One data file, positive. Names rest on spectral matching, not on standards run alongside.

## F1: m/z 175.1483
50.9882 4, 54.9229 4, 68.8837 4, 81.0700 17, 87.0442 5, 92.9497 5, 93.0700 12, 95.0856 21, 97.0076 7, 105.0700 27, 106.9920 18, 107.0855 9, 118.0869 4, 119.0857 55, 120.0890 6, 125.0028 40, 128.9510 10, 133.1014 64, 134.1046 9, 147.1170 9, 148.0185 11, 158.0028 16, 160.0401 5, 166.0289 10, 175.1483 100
The ion is C13H19+. RT 3.7 min.
Peak assignments: 81.0700: C6H9+; 93.0700: C7H9+; 95.0856: C7H11+; 105.0700: C8H9+; 107.0855: C8H11+; 119.0857: C9H11+; 133.1014: C10H13+; 147.1170: C11H15+; 175.1483: C13H19+ (precursor)

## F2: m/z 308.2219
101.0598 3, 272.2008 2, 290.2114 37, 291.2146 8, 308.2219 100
Likely formula C18H29NO3 ([M+H]+, ion C18H30NO3+). RT 3.5 min.
Peak assignments: 101.0598: C5H9O2+; 272.2008: C18H26NO+; 290.2114: C18H28NO2+; 308.2219: C18H30NO3+ (precursor)
Ranked candidates for C18H29NO3 [M+H]+: 1-hydroxy-12-(5-hydroxy-6-methylpyridin-2-yl)dodecan-6-one, Cc1nc(CCCCCCC(=O)CCCCCO)ccc1O: 0.06; 12-(4-hydroxyanilino)dodecanoic acid, O=C(O)CCCCCCCCCCCNc1ccc(O)cc1: 0.04; O=C(O)CC1(CN2CC3(CCCCC3)CC2=O)CCCCC1: 0.03; other: 0.87

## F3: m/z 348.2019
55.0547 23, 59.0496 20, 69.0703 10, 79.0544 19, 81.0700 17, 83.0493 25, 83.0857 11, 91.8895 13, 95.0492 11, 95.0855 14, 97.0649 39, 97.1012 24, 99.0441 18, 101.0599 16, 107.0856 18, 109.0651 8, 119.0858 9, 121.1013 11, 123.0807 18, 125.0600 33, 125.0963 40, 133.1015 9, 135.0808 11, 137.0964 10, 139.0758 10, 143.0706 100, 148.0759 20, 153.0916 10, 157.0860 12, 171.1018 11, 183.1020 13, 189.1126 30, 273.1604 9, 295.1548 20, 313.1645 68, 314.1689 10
The ion is C16H30NO7+. RT 3.5 min.
Peak assignments: 55.0547: C4H7+; 59.0496: C3H7O+; 69.0703: C5H9+; 79.0544: C6H7+; 81.0700: C6H9+; 83.0493: C5H7O+; 83.0857: C6H11+; 95.0492: C6H7O+; 95.0855: C7H11+; 97.0649: C6H9O+; 97.1012: C7H13+; 99.0441: C5H7O2+; 101.0599: C5H9O2+; 107.0856: C8H11+; 109.0651: C7H9O+; 119.0858: C9H11+; 121.1013: C9H13+; 123.0807: C8H11O+; 125.0600: C7H9O2+; 125.0963: C8H13O+; 133.1015: C10H13+; 135.0808: C9H11O+; 137.0964: C9H13O+; 139.0758: C8H11O2+; 143.0706: C7H11O3+; 153.0916: C9H13O2+; 157.0860: C8H13O3+; 171.1018: C9H15O3+; 183.1020: C10H15O3+; 189.1126: C9H17O4+; 295.1548: C16H23O5+; 313.1645: C16H25O6+

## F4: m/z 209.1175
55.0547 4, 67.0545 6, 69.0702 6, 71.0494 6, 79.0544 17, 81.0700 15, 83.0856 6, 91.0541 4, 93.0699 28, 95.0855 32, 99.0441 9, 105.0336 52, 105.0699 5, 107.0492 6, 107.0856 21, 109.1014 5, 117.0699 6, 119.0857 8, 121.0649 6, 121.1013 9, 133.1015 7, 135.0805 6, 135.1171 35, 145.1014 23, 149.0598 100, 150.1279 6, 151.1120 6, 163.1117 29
The ion is C12H17O3+. RT 3.5 min.
Peak assignments: 55.0547: C4H7+; 67.0545: C5H7+; 69.0702: C5H9+; 71.0494: C4H7O+; 79.0544: C6H7+; 81.0700: C6H9+; 83.0856: C6H11+; 91.0541: C7H7+; 93.0699: C7H9+; 95.0855: C7H11+; 99.0441: C5H7O2+; 105.0336: C7H5O+; 105.0699: C8H9+; 107.0492: C7H7O+; 107.0856: C8H11+; 109.1014: C8H13+; 117.0699: C9H9+; 119.0857: C9H11+; 121.0649: C8H9O+; 121.1013: C9H13+; 133.1015: C10H13+; 135.0805: C9H11O+; 135.1171: C10H15+; 145.1014: C11H13+; 149.0598: C9H9O2+; 151.1120: C10H15O+; 163.1117: C11H15O+

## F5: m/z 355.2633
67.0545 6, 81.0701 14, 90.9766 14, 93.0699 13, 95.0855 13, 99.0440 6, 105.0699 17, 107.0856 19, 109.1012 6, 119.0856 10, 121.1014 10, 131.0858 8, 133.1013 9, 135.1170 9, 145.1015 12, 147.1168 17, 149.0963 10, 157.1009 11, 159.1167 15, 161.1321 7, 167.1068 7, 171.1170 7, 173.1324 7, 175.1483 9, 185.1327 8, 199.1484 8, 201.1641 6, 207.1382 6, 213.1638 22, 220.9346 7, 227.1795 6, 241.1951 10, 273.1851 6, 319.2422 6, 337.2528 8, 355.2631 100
The ion is C24H35O2+. RT 3.8 min.
Peak assignments: 67.0545: C5H7+; 81.0701: C6H9+; 93.0699: C7H9+; 95.0855: C7H11+; 99.0440: C5H7O2+; 105.0699: C8H9+; 107.0856: C8H11+; 109.1012: C8H13+; 119.0856: C9H11+; 121.1014: C9H13+; 131.0858: C10H11+; 133.1013: C10H13+; 135.1170: C10H15+; 145.1015: C11H13+; 147.1168: C11H15+; 149.0963: C10H13O+; 157.1009: C12H13+; 159.1167: C12H15+; 161.1321: C12H17+; 167.1068: C10H15O2+; 171.1170: C13H15+; 173.1324: C13H17+; 175.1483: C13H19+; 185.1327: C14H17+; 199.1484: C15H19+; 201.1641: C15H21+; 207.1382: C13H19O2+; 213.1638: C16H21+; 227.1795: C17H23+; 241.1951: C18H25+; 273.1851: C18H25O2+; 319.2422: C24H31+; 337.2528: C24H33O+; 355.2631: C24H35O2+ (precursor)

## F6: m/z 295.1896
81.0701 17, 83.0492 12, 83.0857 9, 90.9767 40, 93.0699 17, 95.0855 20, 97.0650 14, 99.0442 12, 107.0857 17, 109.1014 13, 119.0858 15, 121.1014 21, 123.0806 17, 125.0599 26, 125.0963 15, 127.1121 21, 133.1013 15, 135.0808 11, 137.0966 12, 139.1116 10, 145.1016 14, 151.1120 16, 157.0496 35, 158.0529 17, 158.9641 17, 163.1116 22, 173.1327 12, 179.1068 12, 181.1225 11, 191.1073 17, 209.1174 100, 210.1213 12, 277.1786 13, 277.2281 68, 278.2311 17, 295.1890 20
The ion is C17H27O4+. RT 3.7 min.
Peak assignments: 81.0701: C6H9+; 83.0492: C5H7O+; 83.0857: C6H11+; 93.0699: C7H9+; 95.0855: C7H11+; 97.0650: C6H9O+; 99.0442: C5H7O2+; 107.0857: C8H11+; 109.1014: C8H13+; 119.0858: C9H11+; 121.1014: C9H13+; 123.0806: C8H11O+; 125.0599: C7H9O2+; 125.0963: C8H13O+; 127.1121: C8H15O+; 133.1013: C10H13+; 135.0808: C9H11O+; 137.0966: C9H13O+; 139.1116: C9H15O+; 145.1016: C11H13+; 151.1120: C10H15O+; 157.0496: C7H9O4+; 163.1116: C11H15O+; 173.1327: C13H17+; 179.1068: C11H15O2+; 181.1225: C11H17O2+; 191.1073: C12H15O2+; 209.1174: C12H17O3+; 295.1890: C17H27O4+ (precursor)

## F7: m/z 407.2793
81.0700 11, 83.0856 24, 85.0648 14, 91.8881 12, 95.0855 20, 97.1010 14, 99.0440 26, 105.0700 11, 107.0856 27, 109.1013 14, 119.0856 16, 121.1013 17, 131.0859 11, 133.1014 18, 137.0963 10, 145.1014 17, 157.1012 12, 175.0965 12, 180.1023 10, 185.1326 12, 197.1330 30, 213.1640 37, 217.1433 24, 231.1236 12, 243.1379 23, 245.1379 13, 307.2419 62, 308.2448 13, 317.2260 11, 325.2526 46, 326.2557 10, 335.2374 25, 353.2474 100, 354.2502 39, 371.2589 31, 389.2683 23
Level 3: C24H38O5 | [M+H]+ | 3-alpha-7-beta-12-keto or isomer | CC(CCC(=O)O)C1CCC2C3C(O)CC4CC(O)CCC4(C)C3CC(=O)C12C. RT 3.6 min.
Peak assignments: 81.0700: C6H9+; 95.0855: C7H11+; 105.0700: C8H9+; 107.0856: C8H11+; 109.1013: C8H13+; 119.0856: C9H11+; 121.1013: C9H13+; 131.0859: C10H11+; 133.1014: C10H13+; 145.1014: C11H13+; 157.1012: C12H13+; 185.1326: C14H17+; 197.1330: C15H17+; 213.1640: C16H21+; 307.2419: C23H31+; 317.2260: C24H29+; 325.2526: C23H33O+; 335.2374: C24H31O+; 353.2474: C24H33O2+; 371.2589: C24H35O3+; 389.2683: C24H37O4+

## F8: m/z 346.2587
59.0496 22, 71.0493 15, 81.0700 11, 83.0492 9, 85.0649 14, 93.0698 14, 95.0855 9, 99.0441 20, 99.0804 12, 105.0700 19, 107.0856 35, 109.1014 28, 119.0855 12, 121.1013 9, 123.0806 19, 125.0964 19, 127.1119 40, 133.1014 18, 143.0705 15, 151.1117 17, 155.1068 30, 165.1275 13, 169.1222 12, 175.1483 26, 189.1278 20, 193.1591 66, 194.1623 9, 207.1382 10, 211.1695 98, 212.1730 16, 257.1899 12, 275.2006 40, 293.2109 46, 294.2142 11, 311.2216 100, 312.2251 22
Likely formula C18H32O5 ([M+NH4]+, ion C18H36NO5+). RT 3.6 min.
Peak assignments: 59.0496: C3H7O+; 71.0493: C4H7O+; 81.0700: C6H9+; 83.0492: C5H7O+; 85.0649: C5H9O+; 93.0698: C7H9+; 95.0855: C7H11+; 99.0441: C5H7O2+; 99.0804: C6H11O+; 105.0700: C8H9+; 107.0856: C8H11+; 109.1014: C8H13+; 119.0855: C9H11+; 121.1013: C9H13+; 123.0806: C8H11O+; 125.0964: C8H13O+; 127.1119: C8H15O+; 133.1014: C10H13+; 143.0705: C7H11O3+; 151.1117: C10H15O+; 155.1068: C9H15O2+; 165.1275: C11H17O+; 169.1222: C10H17O2+; 175.1483: C13H19+; 189.1278: C13H17O+; 211.1695: C13H23O2+; 257.1899: C18H25O+; 275.2006: C18H27O2+; 293.2109: C18H29O3+; 311.2216: C18H31O4+

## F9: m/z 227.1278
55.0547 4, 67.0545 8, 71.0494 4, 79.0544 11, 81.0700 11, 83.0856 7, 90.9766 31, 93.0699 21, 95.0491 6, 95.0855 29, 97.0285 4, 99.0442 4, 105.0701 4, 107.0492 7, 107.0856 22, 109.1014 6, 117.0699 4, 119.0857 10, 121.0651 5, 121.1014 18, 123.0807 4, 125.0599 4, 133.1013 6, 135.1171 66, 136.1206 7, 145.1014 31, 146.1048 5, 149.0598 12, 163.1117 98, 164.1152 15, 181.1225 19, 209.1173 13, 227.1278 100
Likely formula C12H18O4 ([M+H]+, ion C12H19O4+). RT 3.5 min.
Peak assignments: 55.0547: C4H7+; 67.0545: C5H7+; 71.0494: C4H7O+; 79.0544: C6H7+; 81.0700: C6H9+; 83.0856: C6H11+; 93.0699: C7H9+; 95.0491: C6H7O+; 95.0855: C7H11+; 97.0285: C5H5O2+; 99.0442: C5H7O2+; 105.0701: C8H9+; 107.0492: C7H7O+; 107.0856: C8H11+; 109.1014: C8H13+; 117.0699: C9H9+; 119.0857: C9H11+; 121.0651: C8H9O+; 121.1014: C9H13+; 123.0807: C8H11O+; 125.0599: C7H9O2+; 133.1013: C10H13+; 135.1171: C10H15+; 145.1014: C11H13+; 149.0598: C9H9O2+; 163.1117: C11H15O+; 181.1225: C11H17O2+; 209.1173: C12H17O3+; 227.1278: C12H19O4+ (precursor)

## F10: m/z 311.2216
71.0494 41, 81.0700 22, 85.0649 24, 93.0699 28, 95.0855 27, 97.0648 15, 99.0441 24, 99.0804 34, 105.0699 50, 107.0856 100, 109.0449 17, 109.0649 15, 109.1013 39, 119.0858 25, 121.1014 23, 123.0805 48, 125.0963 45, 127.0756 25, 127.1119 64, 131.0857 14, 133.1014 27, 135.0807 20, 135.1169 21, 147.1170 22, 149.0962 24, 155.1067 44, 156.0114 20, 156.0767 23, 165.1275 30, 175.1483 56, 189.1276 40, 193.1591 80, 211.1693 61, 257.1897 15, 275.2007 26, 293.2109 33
The ion is C18H31O4+. RT 3.5 min.
Peak assignments: 71.0494: C4H7O+; 81.0700: C6H9+; 85.0649: C5H9O+; 93.0699: C7H9+; 95.0855: C7H11+; 97.0648: C6H9O+; 99.0441: C5H7O2+; 99.0804: C6H11O+; 105.0699: C8H9+; 107.0856: C8H11+; 109.0649: C7H9O+; 109.1013: C8H13+; 119.0858: C9H11+; 121.1014: C9H13+; 123.0805: C8H11O+; 125.0963: C8H13O+; 127.0756: C7H11O2+; 127.1119: C8H15O+; 131.0857: C10H11+; 133.1014: C10H13+; 135.0807: C9H11O+; 135.1169: C10H15+; 147.1170: C11H15+; 149.0962: C10H13O+; 155.1067: C9H15O2+; 165.1275: C11H17O+; 175.1483: C13H19+; 193.1591: C13H21O+; 211.1693: C13H23O2+; 257.1897: C18H25O+; 275.2007: C18H27O2+; 293.2109: C18H29O3+

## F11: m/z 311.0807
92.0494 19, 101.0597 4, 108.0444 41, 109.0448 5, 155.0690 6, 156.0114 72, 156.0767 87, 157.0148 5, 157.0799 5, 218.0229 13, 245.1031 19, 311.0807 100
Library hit: Sulfadimethoxine; C12H14N4O4S; [M+H]+; COc1cc(NS(=O)(=O)c2ccc(N)cc2)nc(OC)n1. The isomer Sulfadoxine (COc1ncnc(NS(=O)(=O)c2ccc(N)cc2)c1OC) fits about as well. RT 3.4 min.
Peak assignments: 92.0494: C6H6N+; 108.0444: C6H6NO+; 156.0114: C6H6NO2S+; 156.0767: C6H10N3O2+; 218.0229: C6H8N3O4S+; 245.1031: C12H13N4O2+; 311.0807: C12H15N4O4S+ (precursor)

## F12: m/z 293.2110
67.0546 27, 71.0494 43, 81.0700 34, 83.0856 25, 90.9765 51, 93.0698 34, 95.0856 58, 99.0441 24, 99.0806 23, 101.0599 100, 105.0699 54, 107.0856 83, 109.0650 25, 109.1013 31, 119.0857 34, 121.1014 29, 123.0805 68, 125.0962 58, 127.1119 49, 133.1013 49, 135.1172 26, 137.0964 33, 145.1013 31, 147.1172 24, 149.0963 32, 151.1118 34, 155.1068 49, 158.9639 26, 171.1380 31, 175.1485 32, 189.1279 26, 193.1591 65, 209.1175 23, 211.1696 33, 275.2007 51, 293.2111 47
The ion is C18H29O3+. RT 3.5 min.
Peak assignments: 67.0546: C5H7+; 71.0494: C4H7O+; 81.0700: C6H9+; 83.0856: C6H11+; 93.0698: C7H9+; 95.0856: C7H11+; 99.0441: C5H7O2+; 99.0806: C6H11O+; 101.0599: C5H9O2+; 105.0699: C8H9+; 107.0856: C8H11+; 109.0650: C7H9O+; 109.1013: C8H13+; 119.0857: C9H11+; 121.1014: C9H13+; 123.0805: C8H11O+; 125.0962: C8H13O+; 127.1119: C8H15O+; 133.1013: C10H13+; 135.1172: C10H15+; 137.0964: C9H13O+; 145.1013: C11H13+; 147.1172: C11H15+; 149.0963: C10H13O+; 151.1118: C10H15O+; 155.1068: C9H15O2+; 171.1380: C10H19O2+; 175.1485: C13H19+; 189.1279: C13H17O+; 193.1591: C13H21O+; 209.1175: C12H17O3+; 211.1696: C13H23O2+; 275.2007: C18H27O2+; 293.2111: C18H29O3+ (precursor)

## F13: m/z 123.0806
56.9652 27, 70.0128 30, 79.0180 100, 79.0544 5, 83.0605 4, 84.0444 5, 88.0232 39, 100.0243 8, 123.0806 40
Likely formula C8H10O ([M+H]+, ion C8H11O+). RT 3.7 min.
Peak assignments: 79.0180: C5H3O+; 79.0544: C6H7+; 123.0806: C8H11O+ (precursor)

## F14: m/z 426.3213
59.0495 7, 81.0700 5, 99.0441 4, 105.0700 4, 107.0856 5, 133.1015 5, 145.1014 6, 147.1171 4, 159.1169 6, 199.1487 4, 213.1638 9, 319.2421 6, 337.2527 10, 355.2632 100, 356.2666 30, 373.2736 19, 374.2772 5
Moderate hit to cholic acid, C1C2C(C(O)CC3CC(O)CCC32C)C2CCC(C(C)CCC(=O)O)C2(C)C1O; C24H40O5 as [M+NH4]+. The formula is firmer than the structure. Belongs to Lipids and lipid-like molecules / Steroids and steroid derivatives. RT 3.8 min.
Peak assignments: 81.0700: C6H9+; 99.0441: C5H7O2+; 105.0700: C8H9+; 107.0856: C8H11+; 133.1015: C10H13+; 145.1014: C11H13+; 147.1171: C11H15+; 159.1169: C12H15+; 199.1487: C15H19+; 213.1638: C16H21+; 337.2527: C24H33O+; 355.2632: C24H35O2+; 373.2736: C24H37O3+

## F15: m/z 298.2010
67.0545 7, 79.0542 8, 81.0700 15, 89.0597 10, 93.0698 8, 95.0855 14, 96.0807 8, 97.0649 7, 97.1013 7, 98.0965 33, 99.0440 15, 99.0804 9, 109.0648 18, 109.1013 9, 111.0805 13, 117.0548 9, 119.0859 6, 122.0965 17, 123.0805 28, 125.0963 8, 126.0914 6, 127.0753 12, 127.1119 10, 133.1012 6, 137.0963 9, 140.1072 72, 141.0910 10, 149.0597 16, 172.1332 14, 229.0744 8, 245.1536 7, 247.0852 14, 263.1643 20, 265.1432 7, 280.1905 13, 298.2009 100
The ion is C16H28NO4+. RT 3.6 min.
Peak assignments: 67.0545: C5H7+; 79.0542: C6H7+; 81.0700: C6H9+; 93.0698: C7H9+; 95.0855: C7H11+; 97.0649: C6H9O+; 97.1013: C7H13+; 99.0440: C5H7O2+; 99.0804: C6H11O+; 109.0648: C7H9O+; 109.1013: C8H13+; 111.0805: C7H11O+; 117.0548: C5H9O3+; 119.0859: C9H11+; 123.0805: C8H11O+; 125.0963: C8H13O+; 127.0753: C7H11O2+; 127.1119: C8H15O+; 133.1012: C10H13+; 137.0963: C9H13O+; 141.0910: C8H13O2+; 149.0597: C9H9O2+; 172.1332: C9H18NO2+; 245.1536: C16H21O2+; 263.1643: C16H23O3+; 280.1905: C16H26NO3+; 298.2009: C16H28NO4+ (precursor)

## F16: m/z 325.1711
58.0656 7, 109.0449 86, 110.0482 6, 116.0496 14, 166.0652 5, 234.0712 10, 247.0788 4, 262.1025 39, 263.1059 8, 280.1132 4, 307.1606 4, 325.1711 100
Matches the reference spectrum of Citalopram. Formula C20H21FN2O, ion [M+H]+, structure C1(CCCN(C)C)(c2ccc(F)cc2)OCc2cc(C#N)ccc21. RT 3.5 min.
Peak assignments: 58.0656: C3H8N+ dimethyliminium; 109.0449: C7H6F+ fluorobenzyl; 116.0496: C8H6N+; 166.0652: C12H8N+; 262.1025: C18H13FN+; 280.1132: C18H15FNO+; 307.1606: C20H20FN2+; 325.1711: C20H22FN2O+ (precursor)

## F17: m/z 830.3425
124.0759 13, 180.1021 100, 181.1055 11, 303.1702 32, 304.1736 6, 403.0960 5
No annotation. RT 3.4 min.

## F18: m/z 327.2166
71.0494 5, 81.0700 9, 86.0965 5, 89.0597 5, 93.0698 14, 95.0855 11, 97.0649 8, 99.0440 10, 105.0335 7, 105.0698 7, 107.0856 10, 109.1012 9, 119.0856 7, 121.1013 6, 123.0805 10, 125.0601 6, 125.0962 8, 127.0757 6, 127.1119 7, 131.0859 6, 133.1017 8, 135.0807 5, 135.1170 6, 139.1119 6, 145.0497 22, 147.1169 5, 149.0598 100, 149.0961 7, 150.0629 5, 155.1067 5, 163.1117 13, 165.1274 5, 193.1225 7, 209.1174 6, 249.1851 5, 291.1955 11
The ion is C18H31O5+. RT 3.7 min.
Peak assignments: 71.0494: C4H7O+; 81.0700: C6H9+; 93.0698: C7H9+; 95.0855: C7H11+; 97.0649: C6H9O+; 99.0440: C5H7O2+; 105.0335: C7H5O+; 105.0698: C8H9+; 107.0856: C8H11+; 109.1012: C8H13+; 119.0856: C9H11+; 121.1013: C9H13+; 123.0805: C8H11O+; 125.0601: C7H9O2+; 125.0962: C8H13O+; 127.0757: C7H11O2+; 127.1119: C8H15O+; 131.0859: C10H11+; 133.1017: C10H13+; 135.0807: C9H11O+; 135.1170: C10H15+; 139.1119: C9H15O+; 145.0497: C6H9O4+; 147.1169: C11H15+; 149.0598: C9H9O2+; 149.0961: C10H13O+; 155.1067: C9H15O2+; 163.1117: C11H15O+; 165.1274: C11H17O+; 193.1225: C12H17O2+; 209.1174: C12H17O3+; 249.1851: C16H25O2+; 291.1955: C18H27O3+
